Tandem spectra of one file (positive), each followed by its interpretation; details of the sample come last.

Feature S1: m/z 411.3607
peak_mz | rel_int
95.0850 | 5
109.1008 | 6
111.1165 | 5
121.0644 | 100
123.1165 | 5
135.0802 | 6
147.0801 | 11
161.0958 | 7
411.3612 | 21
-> The ion is C29H47O+. (p = 1.00). Eluted at 1091 s.
Assigned peaks: 411.3612 C29H47O+ (precursor); 161.0958 C11H13O+; 147.0801 C10H11O+; 135.0802 C9H11O+; 123.1165 C9H15+; 121.0644 C8H9O+; 111.1165 C8H15+; 109.1008 C8H13+; 95.0850 C7H11+

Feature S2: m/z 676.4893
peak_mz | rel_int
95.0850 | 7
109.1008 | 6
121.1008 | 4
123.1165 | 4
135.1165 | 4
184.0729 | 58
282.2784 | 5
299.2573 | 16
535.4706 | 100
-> The ion is C36H71NO8P+. Class: Glycerophospholipids. (p = 1.00). Eluted at 1105 s.
Assigned peaks: 535.4706 C34H63O4+ loss of C2H8NO4P; 299.2573 C18H35O3+; 282.2784 C18H36NO+; 184.0729 C5H15NO4P+; 135.1165 C10H15+; 123.1165 C9H15+; 121.1008 C9H13+; 109.1008 C8H13+; 95.0850 C7H11+

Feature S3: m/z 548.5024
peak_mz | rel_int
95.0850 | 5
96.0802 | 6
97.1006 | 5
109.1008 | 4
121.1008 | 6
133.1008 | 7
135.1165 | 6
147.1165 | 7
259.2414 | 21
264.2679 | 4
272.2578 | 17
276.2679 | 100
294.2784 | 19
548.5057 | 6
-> The ion is C35H66NO3+. (p = 1.00). Eluted at 1111 s.
Assigned peaks: 548.5057 C35H66NO3+ (precursor); 294.2784 C19H36NO+; 276.2679 C19H34N+; 272.2578 C16H34NO2+; 264.2679 C18H34N+; 259.2414 C19H31+; 147.1165 C11H15+; 135.1165 C10H15+; 133.1008 C10H13+; 121.1008 C9H13+; 109.1008 C8H13+; 97.1006 C7H13+; 96.0802 C6H10N+; 95.0850 C7H11+

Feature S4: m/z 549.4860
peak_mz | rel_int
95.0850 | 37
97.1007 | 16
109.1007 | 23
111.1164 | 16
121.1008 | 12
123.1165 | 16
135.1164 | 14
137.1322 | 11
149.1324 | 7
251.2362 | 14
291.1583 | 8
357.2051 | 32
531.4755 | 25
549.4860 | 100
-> The ion is C35H65O4+. Class: Fatty Acyls. (p = 0.99). Eluted at 1126 s.
Assigned peaks: 549.4860 C35H65O4+ (precursor); 531.4755 C35H63O3+ loss of H2O; 251.2362 C17H31O+; 149.1324 C11H17+; 137.1322 C10H17+; 135.1164 C10H15+; 123.1165 C9H15+; 121.1008 C9H13+; 111.1164 C8H15+; 109.1007 C8H13+; 97.1007 C7H13+; 95.0850 C7H11+

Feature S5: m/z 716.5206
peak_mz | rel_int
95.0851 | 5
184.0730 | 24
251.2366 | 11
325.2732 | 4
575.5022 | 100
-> The ion is C39H75NO8P+. (p = 1.00). Eluted at 1138 s.
Assigned peaks: 575.5022 C37H67O4+ loss of C2H8NO4P; 325.2732 C20H37O3+; 251.2366 C17H31O+; 184.0730 C5H15NO4P+; 95.0851 C7H11+

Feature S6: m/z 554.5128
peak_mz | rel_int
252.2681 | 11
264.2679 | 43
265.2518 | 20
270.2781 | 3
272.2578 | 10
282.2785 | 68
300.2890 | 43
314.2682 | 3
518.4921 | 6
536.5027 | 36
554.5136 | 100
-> The ion is C34H68NO4+. (p = 0.99). Eluted at 1161 s.
Assigned peaks: 554.5136 C34H68NO4+ (precursor); 536.5027 C34H66NO3+ loss of H2O; 518.4921 C34H64NO2+ loss of 2 H2O; 314.2682 C18H36NO3+; 300.2890 C18H38NO2+; 282.2785 C18H36NO+; 272.2578 C16H34NO2+; 270.2781 C17H36NO+; 265.2518 C18H33O+; 264.2679 C18H34N+; 252.2681 C17H34N+

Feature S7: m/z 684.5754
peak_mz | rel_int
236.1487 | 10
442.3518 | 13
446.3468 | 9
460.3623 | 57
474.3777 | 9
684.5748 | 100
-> Level 3: DGTS 30:0 | C40H77NO7 | [M+H]+. Eluted at 1181 s.
Assigned peaks: 684.5748 C40H78NO7+ (precursor); 474.3777 C26H52NO6+; 460.3623 C25H50NO6+; 446.3468 C24H48NO6+; 442.3518 C25H48NO5+; 236.1487 C10H22NO5+

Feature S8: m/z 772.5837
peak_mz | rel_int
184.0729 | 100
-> The ion is C43H83NO8P+. (p = 0.99). Eluted at 1258 s.
Assigned peaks: 184.0729 C5H15NO4P+

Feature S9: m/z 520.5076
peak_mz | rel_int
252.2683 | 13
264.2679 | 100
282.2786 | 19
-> The ion is C34H66NO2+. Class: Sphingolipids. (p = 1.00). Eluted at 1273 s.
Assigned peaks: 282.2786 C18H36NO+; 264.2679 C18H34N+; 252.2683 C17H34N+

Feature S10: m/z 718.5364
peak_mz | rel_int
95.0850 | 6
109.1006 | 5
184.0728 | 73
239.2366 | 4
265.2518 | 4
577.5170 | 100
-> The ion is C39H77NO8P+. (p = 1.00). Eluted at 1276 s.
Assigned peaks: 577.5170 C37H69O4+ loss of C2H8NO4P; 265.2518 C18H33O+; 239.2366 C16H31O+; 184.0728 C5H15NO4P+; 109.1006 C8H13+; 95.0850 C7H11+

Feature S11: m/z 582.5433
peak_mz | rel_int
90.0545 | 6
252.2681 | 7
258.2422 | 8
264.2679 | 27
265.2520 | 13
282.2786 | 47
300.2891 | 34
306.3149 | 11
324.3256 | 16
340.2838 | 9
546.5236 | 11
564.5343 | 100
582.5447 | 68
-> The ion is C36H72NO4+. (p = 1.00). Eluted at 1282 s.
Assigned peaks: 582.5447 C36H72NO4+ (precursor); 564.5343 C36H70NO3+ loss of H2O; 546.5236 C36H68NO2+ loss of 2 H2O; 340.2838 C20H38NO3+; 324.3256 C21H42NO+; 306.3149 C21H40N+; 300.2891 C18H38NO2+; 282.2786 C18H36NO+; 265.2520 C18H33O+; 264.2679 C18H34N+; 258.2422 C15H32NO2+; 252.2681 C17H34N+; 90.0545 C3H8NO2+

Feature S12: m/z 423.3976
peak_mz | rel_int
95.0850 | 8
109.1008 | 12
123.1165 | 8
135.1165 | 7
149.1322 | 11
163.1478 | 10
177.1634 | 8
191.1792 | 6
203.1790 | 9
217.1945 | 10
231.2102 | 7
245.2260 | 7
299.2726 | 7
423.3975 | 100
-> The ion is C31H51+. (p = 0.92). Eluted at 1322 s.
Assigned peaks: 423.3975 C31H51+ (precursor); 299.2726 C22H35+ loss of C9H16; 245.2260 C18H29+ loss of C13H22; 231.2102 C17H27+ loss of C14H24; 217.1945 C16H25+; 203.1790 C15H23+; 191.1792 C14H23+; 177.1634 C13H21+; 163.1478 C12H19+; 149.1322 C11H17+; 135.1165 C10H15+; 123.1165 C9H15+; 109.1008 C8H13+; 95.0850 C7H11+

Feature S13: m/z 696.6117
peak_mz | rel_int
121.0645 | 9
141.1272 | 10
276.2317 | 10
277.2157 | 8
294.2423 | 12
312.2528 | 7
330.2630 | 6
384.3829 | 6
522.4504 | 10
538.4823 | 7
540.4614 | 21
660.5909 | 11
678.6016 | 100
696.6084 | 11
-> Likely formula C42H81NO6 ([M+H]+, ion C42H82NO6+). (p = 0.93). Eluted at 1348 s.
Assigned peaks: 696.6084 C42H82NO6+ (precursor); 678.6016 C42H80NO5+ loss of H2O; 660.5909 C42H78NO4+ loss of 2 H2O; 540.4614 C32H62NO5+ loss of C10H20O; 538.4823 C33H64NO4+ loss of C9H18O2; 522.4504 C32H60NO4+ loss of C10H22O2; 384.3829 C24H50NO2+; 330.2630 C18H36NO4+; 312.2528 C18H34NO3+; 294.2423 C18H32NO2+; 277.2157 C18H29O2+; 276.2317 C18H30NO+; 141.1272 C9H17O+; 121.0645 C8H9O+

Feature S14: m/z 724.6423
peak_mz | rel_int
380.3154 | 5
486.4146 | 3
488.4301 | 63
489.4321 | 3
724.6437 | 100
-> Level 4: C44H86NO6+. Eluted at 1361 s.
Assigned peaks: 724.6437 C44H86NO6+ (precursor); 488.4301 C28H58NO5+; 486.4146 C28H56NO5+; 380.3154 C23H42NO3+

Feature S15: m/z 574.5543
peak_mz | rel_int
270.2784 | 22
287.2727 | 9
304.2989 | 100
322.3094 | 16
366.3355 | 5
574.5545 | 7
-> The ion is C38H72NO2+. (p = 0.98). Eluted at 1376 s.
Assigned peaks: 574.5545 C38H72NO2+ (precursor); 366.3355 C23H44NO2+; 322.3094 C21H40NO+; 304.2989 C21H38N+; 287.2727 C21H35+; 270.2784 C17H36NO+

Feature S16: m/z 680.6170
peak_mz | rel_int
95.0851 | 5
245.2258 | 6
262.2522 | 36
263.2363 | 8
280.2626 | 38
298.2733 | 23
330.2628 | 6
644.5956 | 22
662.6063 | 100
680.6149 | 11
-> Likely formula C42H81NO5 ([M+H]+, ion C42H82NO5+). (p = 0.97). Eluted at 1401 s.
Assigned peaks: 680.6149 C42H82NO5+ (precursor); 662.6063 C42H80NO4+ loss of H2O; 644.5956 C42H78NO3+ loss of 2 H2O; 330.2628 C18H36NO4+; 298.2733 C18H36NO2+; 280.2626 C18H34NO+; 263.2363 C18H31O+; 262.2522 C18H32N+; 245.2258 C18H29+; 95.0851 C7H11+

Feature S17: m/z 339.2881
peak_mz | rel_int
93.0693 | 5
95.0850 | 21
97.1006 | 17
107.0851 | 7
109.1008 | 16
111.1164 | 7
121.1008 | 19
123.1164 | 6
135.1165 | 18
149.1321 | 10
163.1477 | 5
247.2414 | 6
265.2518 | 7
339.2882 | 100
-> The ion is C21H39O3+. Possibly formed in the source. (p = 1.00). Eluted at 1419 s.
Assigned peaks: 339.2882 C21H39O3+ (precursor); 265.2518 C18H33O+ loss of C3H6O2; 247.2414 C18H31+ loss of C3H8O3; 163.1477 C12H19+ loss of C9H20O3; 149.1321 C11H17+ loss of C10H22O3; 135.1165 C10H15+; 123.1164 C9H15+; 121.1008 C9H13+; 111.1164 C8H15+; 109.1008 C8H13+; 107.0851 C8H11+; 97.1006 C7H13+; 95.0850 C7H11+; 93.0693 C7H9+

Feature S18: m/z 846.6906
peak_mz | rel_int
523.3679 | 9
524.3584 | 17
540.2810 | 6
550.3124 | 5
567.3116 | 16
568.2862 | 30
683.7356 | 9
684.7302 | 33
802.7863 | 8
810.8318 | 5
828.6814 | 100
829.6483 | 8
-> The ion is C48H97NO8P+. Class: Glycerophospholipids. (p = 0.93). Eluted at 1421 s.
Assigned peaks: 828.6814 C48H95NO7P+ loss of H2O

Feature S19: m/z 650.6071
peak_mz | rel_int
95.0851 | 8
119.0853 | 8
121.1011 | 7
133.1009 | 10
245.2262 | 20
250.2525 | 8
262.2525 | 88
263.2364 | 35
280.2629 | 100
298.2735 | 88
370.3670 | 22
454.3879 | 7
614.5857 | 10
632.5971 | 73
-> The ion is C41H80NO4+. Class: Fatty Acyls. (p = 1.00). Eluted at 1433 s.
Assigned peaks: 632.5971 C41H78NO3+ loss of H2O; 614.5857 C41H76NO2+ loss of 2 H2O; 454.3879 C27H52NO4+ loss of C14H28; 370.3670 C23H48NO2+; 298.2735 C18H36NO2+; 280.2629 C18H34NO+; 263.2364 C18H31O+; 262.2525 C18H32N+; 250.2525 C17H32N+; 245.2262 C18H29+; 133.1009 C10H13+; 121.1011 C9H13+; 119.0853 C9H11+; 95.0851 C7H11+

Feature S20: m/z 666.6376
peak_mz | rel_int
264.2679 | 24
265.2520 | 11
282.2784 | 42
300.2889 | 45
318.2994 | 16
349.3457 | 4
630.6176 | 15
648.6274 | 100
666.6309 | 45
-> The ion is C42H84NO4+. (p = 1.00). Eluted at 1449 s.
Assigned peaks: 666.6309 C42H84NO4+ (precursor); 648.6274 C42H82NO3+ loss of H2O; 630.6176 C42H80NO2+ loss of 2 H2O; 349.3457 C24H45O+; 318.2994 C18H40NO3+; 300.2889 C18H38NO2+; 282.2784 C18H36NO+; 265.2520 C18H33O+; 264.2679 C18H34N+

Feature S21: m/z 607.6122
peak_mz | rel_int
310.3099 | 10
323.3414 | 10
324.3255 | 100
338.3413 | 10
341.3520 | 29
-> Likely formula C39H78N2O2 ([M+H]+, ion C39H79N2O2+). (p = 0.98). Eluted at 1451 s.
Possible structures for C39H78N2O2 [M+H]+ (probability): N-[3-(octadecanoylamino)propyl]octadecanamide, CCCCCCCCCCCCCCCCCC(=O)NCCCNC(=O)CCCCCCCCCCCCCCCCC (0.13); something else (0.87)
Assigned peaks: 341.3520 C21H45N2O+; 338.3413 C22H44NO+; 324.3255 C21H42NO+; 323.3414 C21H43N2+; 310.3099 C20H40NO+

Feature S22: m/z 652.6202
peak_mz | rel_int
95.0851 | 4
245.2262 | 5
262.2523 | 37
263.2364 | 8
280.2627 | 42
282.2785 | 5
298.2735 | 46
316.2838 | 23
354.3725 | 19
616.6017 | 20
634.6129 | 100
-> The ion is C41H82NO4+. Class: Sphingolipids. (p = 1.00). Eluted at 1455 s.
Assigned peaks: 634.6129 C41H80NO3+ loss of H2O; 616.6017 C41H78NO2+ loss of 2 H2O; 354.3725 C23H48NO+; 316.2838 C18H38NO3+; 298.2735 C18H36NO2+; 282.2785 C18H36NO+; 280.2627 C18H34NO+; 263.2364 C18H31O+; 262.2523 C18H32N+; 245.2262 C18H29+; 95.0851 C7H11+

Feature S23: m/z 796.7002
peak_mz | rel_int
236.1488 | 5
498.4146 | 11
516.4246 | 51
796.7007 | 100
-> Level 3: DGTS 38:0 | C48H93NO7 | [M+H]+. Eluted at 1461 s.
Assigned peaks: 796.7007 C48H94NO7+ (precursor); 516.4246 C29H58NO6+; 498.4146 C29H56NO5+; 236.1488 C10H22NO5+

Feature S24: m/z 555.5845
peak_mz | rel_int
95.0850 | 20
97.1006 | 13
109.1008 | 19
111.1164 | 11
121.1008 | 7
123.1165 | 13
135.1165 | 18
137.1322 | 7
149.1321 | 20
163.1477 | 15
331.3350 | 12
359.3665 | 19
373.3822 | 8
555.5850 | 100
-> The ion is C40H75+. (p = 0.93). Eluted at 1477 s.
Assigned peaks: 555.5850 C40H75+ (precursor); 373.3822 C27H49+ loss of C13H26; 359.3665 C26H47+ loss of C14H28; 331.3350 C24H43+; 163.1477 C12H19+; 149.1321 C11H17+; 137.1322 C10H17+; 135.1165 C10H15+; 123.1165 C9H15+; 121.1008 C9H13+; 111.1164 C8H15+; 109.1008 C8H13+; 97.1006 C7H13+; 95.0850 C7H11+

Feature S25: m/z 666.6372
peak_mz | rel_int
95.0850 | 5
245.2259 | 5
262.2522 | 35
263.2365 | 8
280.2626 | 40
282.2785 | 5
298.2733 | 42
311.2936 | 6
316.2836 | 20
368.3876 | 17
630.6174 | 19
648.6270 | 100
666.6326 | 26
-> The ion is C42H84NO4+. (p = 1.00). Eluted at 1480 s.
Assigned peaks: 666.6326 C42H84NO4+ (precursor); 648.6270 C42H82NO3+ loss of H2O; 630.6174 C42H80NO2+ loss of 2 H2O; 368.3876 C24H50NO+; 316.2836 C18H38NO3+; 311.2936 C20H39O2+; 298.2733 C18H36NO2+; 282.2785 C18H36NO+; 280.2626 C18H34NO+; 263.2365 C18H31O+; 262.2522 C18H32N+; 245.2259 C18H29+; 95.0850 C7H11+

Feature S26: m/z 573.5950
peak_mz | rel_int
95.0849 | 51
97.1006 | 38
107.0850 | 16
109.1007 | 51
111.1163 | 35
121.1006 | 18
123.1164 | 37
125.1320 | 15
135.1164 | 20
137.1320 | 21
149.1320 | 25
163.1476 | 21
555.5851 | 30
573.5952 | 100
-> Ion formula probably C40H77O+. (p = 0.77). Eluted at 1511 s.
Assigned peaks: 573.5952 C40H77O+ (precursor); 555.5851 C40H75+ loss of H2O; 163.1476 C12H19+; 149.1320 C11H17+; 137.1320 C10H17+; 135.1164 C10H15+; 125.1320 C9H17+; 123.1164 C9H15+; 121.1006 C9H13+; 111.1163 C8H15+; 109.1007 C8H13+; 107.0850 C8H11+; 97.1006 C7H13+; 95.0849 C7H11+

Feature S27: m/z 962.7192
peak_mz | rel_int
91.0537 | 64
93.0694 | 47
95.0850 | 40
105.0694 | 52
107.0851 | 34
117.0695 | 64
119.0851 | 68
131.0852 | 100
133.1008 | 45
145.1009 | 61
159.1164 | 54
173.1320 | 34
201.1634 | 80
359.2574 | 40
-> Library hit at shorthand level: TG 60:15 | C63H92O6 | [M+NH4]+. Sum composition; the individual chains are not resolved. Eluted at 1517 s.
Assigned peaks: 359.2574 C23H35O3+; 201.1634 C15H21+; 173.1320 C13H17+; 159.1164 C12H15+; 145.1009 C11H13+; 133.1008 C10H13+; 131.0852 C10H11+; 119.0851 C9H11+; 117.0695 C9H9+; 107.0851 C8H11+; 105.0694 C8H9+; 95.0850 C7H11+; 93.0694 C7H9+; 91.0537 C7H7+

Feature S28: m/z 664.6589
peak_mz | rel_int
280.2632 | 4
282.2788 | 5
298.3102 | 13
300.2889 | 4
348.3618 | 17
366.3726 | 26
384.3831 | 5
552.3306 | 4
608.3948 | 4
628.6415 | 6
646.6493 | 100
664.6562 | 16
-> The ion is C43H86NO3+. (p = 0.99). Eluted at 1525 s.
Assigned peaks: 664.6562 C43H86NO3+ (precursor); 646.6493 C43H84NO2+ loss of H2O; 384.3831 C24H50NO2+; 366.3726 C24H48NO+; 348.3618 C24H46N+; 300.2889 C18H38NO2+; 298.3102 C19H40NO+; 282.2788 C18H36NO+; 280.2632 C18H34NO+

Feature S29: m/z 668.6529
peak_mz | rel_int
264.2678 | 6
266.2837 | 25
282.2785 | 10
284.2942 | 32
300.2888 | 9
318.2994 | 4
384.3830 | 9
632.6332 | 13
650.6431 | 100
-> Likely formula C42H85NO4 ([M+H]+, ion C42H86NO4+). (p = 0.98). Eluted at 1532 s.
Assigned peaks: 650.6431 C42H84NO3+ loss of H2O; 632.6332 C42H82NO2+ loss of 2 H2O; 384.3830 C24H50NO2+; 318.2994 C18H40NO3+; 300.2888 C18H38NO2+; 284.2942 C18H38NO+; 282.2785 C18H36NO+; 266.2837 C18H36N+; 264.2678 C18H34N+

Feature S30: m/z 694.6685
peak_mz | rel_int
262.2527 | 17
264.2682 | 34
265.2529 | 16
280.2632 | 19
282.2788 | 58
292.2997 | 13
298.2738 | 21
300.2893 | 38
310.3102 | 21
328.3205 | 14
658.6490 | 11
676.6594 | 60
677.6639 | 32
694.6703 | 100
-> The ion is C44H88NO4+. Class: Sphingolipids. (p = 1.00). Eluted at 1532 s.
Assigned peaks: 694.6703 C44H88NO4+ (precursor); 676.6594 C44H86NO3+ loss of H2O; 658.6490 C44H84NO2+ loss of 2 H2O; 328.3205 C20H42NO2+; 310.3102 C20H40NO+; 300.2893 C18H38NO2+; 298.2738 C18H36NO2+; 292.2997 C20H38N+; 282.2788 C18H36NO+; 280.2632 C18H34NO+; 265.2529 C18H33O+; 264.2682 C18H34N+; 262.2527 C18H32N+

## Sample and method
Source given for the study: soil microbial community
Acquired on: LTQ Orbitrap Velos Pro
Method: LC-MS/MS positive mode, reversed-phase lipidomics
Material: arid grassland soil
Time: 180 min after wet-up
Treatment: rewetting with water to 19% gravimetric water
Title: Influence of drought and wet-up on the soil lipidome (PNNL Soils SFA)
Keywords: soil lipidomics, drought, wet-up
Accession: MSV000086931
